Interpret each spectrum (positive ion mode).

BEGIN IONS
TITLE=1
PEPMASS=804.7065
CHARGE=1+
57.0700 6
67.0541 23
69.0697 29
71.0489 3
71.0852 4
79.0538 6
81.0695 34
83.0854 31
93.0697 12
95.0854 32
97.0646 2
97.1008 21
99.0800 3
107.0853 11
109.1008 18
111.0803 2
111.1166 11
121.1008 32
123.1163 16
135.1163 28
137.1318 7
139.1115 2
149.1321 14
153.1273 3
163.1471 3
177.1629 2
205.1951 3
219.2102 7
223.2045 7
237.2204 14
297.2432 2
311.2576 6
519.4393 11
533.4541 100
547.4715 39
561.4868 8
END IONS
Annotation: Peaks explained: 547.4715 C35H63O4+, 533.4541 C34H61O4+, 95.0854 C7H11+, 81.0695 C6H9+. [M+NH4]+ of TG 47:3, C50H90O6 (rule-based lipid annotation). Elutes at 1426 s. Collision energy 30.

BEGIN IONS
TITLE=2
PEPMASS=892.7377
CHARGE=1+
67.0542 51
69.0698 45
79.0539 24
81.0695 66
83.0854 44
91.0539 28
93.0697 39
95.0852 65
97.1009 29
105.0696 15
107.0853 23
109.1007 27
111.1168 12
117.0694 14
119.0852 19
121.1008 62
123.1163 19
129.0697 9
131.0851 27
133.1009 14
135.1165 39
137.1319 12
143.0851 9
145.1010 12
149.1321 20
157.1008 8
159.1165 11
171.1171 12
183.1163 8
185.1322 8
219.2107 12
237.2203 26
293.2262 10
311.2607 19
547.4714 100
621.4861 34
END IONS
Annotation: Peaks explained: 547.4714 C35H63O4+, 95.0852 C7H11+, 81.0695 C6H9+. Level 3: TG 54:8 | C57H94O6 | [M+NH4]+. Elutes at 1427 s. Collision energy 30.

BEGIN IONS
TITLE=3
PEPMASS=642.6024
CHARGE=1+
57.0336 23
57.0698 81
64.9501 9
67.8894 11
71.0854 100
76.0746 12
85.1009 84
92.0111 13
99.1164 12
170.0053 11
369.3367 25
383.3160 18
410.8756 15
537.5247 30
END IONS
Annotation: Peaks explained: 99.1164 C7H15+, 85.1009 C6H13+, 71.0854 C5H11+, 57.0698 C4H9+, 57.0336 C3H5O+. Composition C39H80NO5+; not identified further. Likely class: Glycerolipids. Estimated probability 1.00. Elutes at 1416 s. Collision energy 30.

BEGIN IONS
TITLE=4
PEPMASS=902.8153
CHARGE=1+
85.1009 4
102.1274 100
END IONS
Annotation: Composition C57H108NO6+; not identified further. Likely class: Glycerolipids. Estimated probability 0.98. Elutes at 1441 s. Collision energy 30.

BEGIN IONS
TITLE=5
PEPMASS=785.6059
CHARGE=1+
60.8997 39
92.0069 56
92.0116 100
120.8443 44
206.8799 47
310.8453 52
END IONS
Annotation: No annotation. Elutes at 1416 s. Collision energy 30.

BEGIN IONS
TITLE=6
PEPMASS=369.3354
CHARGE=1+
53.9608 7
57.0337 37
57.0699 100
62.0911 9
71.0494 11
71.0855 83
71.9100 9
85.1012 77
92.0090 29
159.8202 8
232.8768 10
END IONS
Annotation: Main product ions: 85.1012 C6H13+, 71.0855 C5H11+, 71.0494 C4H7O+, 57.0699 C4H9+, 57.0337 C3H5O+. Composition C23H45O3+; not identified further. Estimated probability 0.98. Elutes at 1413 s. Collision energy 30.

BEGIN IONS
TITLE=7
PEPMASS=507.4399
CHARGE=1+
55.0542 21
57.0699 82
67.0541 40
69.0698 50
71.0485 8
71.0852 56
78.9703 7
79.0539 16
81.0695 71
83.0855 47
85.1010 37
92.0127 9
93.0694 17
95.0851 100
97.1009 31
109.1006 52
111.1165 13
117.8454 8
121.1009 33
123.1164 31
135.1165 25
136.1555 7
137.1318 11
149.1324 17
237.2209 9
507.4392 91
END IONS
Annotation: Composition C32H59O4+; not identified further. May be an in-source fragment. Estimated probability 0.95. Elutes at 1426 s. Collision energy 30.

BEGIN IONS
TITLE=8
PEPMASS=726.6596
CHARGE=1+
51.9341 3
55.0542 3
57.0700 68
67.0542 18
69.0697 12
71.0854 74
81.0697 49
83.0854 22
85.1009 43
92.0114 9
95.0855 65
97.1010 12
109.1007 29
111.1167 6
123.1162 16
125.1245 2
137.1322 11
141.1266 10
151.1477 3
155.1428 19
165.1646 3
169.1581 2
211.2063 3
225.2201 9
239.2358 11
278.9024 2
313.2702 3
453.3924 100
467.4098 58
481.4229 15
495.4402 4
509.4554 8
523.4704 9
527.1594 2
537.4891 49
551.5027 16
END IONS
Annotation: Fragment formulas: 467.4098 C29H55O4+, 453.3924 C28H53O4+, 95.0855 C7H11+, 81.0697 C6H9+, 71.0854 C5H11+, 57.0700 C4H9+. triacylglycerol; TG 41:0; C44H84O6; [M+NH4]+. Elutes at 1434 s. Collision energy 30.

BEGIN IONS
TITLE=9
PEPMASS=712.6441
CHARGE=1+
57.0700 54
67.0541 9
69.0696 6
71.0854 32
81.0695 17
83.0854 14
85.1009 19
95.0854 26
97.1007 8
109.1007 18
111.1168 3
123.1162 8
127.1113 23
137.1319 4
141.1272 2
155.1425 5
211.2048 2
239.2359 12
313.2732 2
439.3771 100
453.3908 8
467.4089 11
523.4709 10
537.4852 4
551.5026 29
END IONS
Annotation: Fragment formulas: 551.5026 C35H67O4+, 439.3771 C27H51O4+, 71.0854 C5H11+, 57.0700 C4H9+. [M+NH4]+ of TG 40:0, C43H82O6 (rule-based lipid annotation). Elutes at 1417 s. Collision energy 30.

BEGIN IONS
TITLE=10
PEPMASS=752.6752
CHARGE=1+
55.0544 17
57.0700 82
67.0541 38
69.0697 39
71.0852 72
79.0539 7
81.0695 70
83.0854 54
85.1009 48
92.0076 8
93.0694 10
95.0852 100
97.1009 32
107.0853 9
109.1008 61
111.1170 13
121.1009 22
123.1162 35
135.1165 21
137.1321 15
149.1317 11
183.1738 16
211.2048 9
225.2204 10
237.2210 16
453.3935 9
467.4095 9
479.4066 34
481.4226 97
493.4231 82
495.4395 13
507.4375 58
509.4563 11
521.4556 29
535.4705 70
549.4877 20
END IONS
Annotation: Main product ions: 493.4231 C31H57O4+, 481.4226 C30H57O4+, 95.0852 C7H11+, 57.0700 C4H9+. Lipid: TG 43:1 (C46H86O6, [M+NH4]+). Elutes at 1428 s. Collision energy 30.

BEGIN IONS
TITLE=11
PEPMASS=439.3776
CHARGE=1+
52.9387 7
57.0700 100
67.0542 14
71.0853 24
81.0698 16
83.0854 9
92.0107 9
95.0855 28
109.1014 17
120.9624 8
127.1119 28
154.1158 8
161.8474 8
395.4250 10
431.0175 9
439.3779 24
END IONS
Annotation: Fragment formulas: 127.1119 C8H15O+, 109.1014 C8H13+, 95.0855 C7H11+, 81.0698 C6H9+, 71.0853 C5H11+, 57.0700 C4H9+. Composition C27H51O4+; not identified further. Estimated probability 1.00. Possibly an in-source product of scan 9. Elutes at 1420 s. Collision energy 30.

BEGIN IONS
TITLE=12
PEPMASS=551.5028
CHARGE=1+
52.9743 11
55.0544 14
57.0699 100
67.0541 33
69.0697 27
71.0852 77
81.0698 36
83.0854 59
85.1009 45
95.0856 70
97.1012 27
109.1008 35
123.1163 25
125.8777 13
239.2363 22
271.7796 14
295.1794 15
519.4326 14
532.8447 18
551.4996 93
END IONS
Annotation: Assigned ions: 95.0856 C7H11+, 85.1009 C6H13+, 83.0854 C6H11+, 81.0698 C6H9+, 71.0852 C5H11+, 57.0699 C4H9+. Composition C35H67O4+; not identified further. Likely class: Glycerolipids. Estimated probability 1.00. Possibly an in-source product of scan 9. Elutes at 1419 s. Collision energy 30.

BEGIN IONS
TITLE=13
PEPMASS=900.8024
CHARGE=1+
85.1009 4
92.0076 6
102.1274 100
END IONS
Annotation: Unknown. Elutes at 1419 s. Collision energy 30.

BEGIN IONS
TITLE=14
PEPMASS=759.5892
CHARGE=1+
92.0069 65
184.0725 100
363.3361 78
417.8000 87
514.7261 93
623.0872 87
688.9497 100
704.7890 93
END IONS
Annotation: Unknown. Elutes at 1417 s. Collision energy 30.

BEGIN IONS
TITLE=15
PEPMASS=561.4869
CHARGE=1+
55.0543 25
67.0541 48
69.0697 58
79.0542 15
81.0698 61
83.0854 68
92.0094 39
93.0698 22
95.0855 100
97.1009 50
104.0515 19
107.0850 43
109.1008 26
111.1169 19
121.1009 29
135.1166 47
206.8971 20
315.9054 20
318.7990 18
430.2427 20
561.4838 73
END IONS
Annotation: Assigned ions: 95.0855 C7H11+, 83.0854 C6H11+, 81.0698 C6H9+. Composition C36H65O4+; not identified further. Estimated probability 0.99. Elutes at 1429 s. Collision energy 30.

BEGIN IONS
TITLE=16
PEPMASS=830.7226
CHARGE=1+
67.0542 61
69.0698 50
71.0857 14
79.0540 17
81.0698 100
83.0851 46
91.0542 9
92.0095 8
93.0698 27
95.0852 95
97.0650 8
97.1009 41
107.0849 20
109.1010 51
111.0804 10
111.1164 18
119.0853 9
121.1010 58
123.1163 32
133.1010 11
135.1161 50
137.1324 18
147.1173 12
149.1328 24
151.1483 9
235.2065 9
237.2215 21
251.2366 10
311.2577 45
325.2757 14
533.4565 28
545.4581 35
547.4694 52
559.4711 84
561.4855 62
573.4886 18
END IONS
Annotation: Peaks explained: 95.0852 C7H11+, 81.0698 C6H9+. [M+NH4]+ of TG 49:4, C52H92O6 (rule-based lipid annotation). Elutes at 1439 s. Collision energy 30.

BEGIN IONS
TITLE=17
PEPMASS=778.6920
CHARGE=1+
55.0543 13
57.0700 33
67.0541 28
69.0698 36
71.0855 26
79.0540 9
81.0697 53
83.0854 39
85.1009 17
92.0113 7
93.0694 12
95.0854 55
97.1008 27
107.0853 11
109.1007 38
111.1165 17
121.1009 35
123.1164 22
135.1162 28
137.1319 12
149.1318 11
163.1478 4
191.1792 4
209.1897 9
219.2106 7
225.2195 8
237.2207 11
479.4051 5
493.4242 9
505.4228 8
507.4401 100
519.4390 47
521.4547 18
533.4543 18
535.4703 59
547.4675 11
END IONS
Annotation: Fragments: 535.4703 C34H63O4+, 507.4401 C32H59O4+, 95.0854 C7H11+, 81.0697 C6H9+. triacylglycerol; TG 45:2; C48H88O6; [M+NH4]+. Elutes at 1430 s. Collision energy 30.

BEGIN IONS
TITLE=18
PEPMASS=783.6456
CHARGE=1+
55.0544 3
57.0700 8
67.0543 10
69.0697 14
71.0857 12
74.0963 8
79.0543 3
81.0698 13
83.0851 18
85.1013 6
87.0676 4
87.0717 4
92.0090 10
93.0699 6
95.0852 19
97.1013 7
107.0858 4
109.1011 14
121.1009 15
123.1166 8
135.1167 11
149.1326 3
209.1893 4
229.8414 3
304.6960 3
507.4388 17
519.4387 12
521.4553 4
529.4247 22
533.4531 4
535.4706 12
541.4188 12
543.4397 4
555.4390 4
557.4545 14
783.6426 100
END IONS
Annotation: Assigned ions: 529.4247 C34H57O4+, 95.0852 C7H11+. Likely formula C48H88O6 ([M+Na]+, ion C48H88NaO6+). Estimated probability 0.98. Elutes at 1431 s. Collision energy 30.

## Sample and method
Source: Mus musculus
Mass spectrometer: Thermo Q Exactive Orbitrap
This injection: material: differentiated adipocytes (cultured cells); dose: 100 uM; genotype: wild type; treatment: even-chain fatty acid mix (FA 16:0, FA 16:1(9Z)); strain: 3T3-L1; time: 96 h
Title: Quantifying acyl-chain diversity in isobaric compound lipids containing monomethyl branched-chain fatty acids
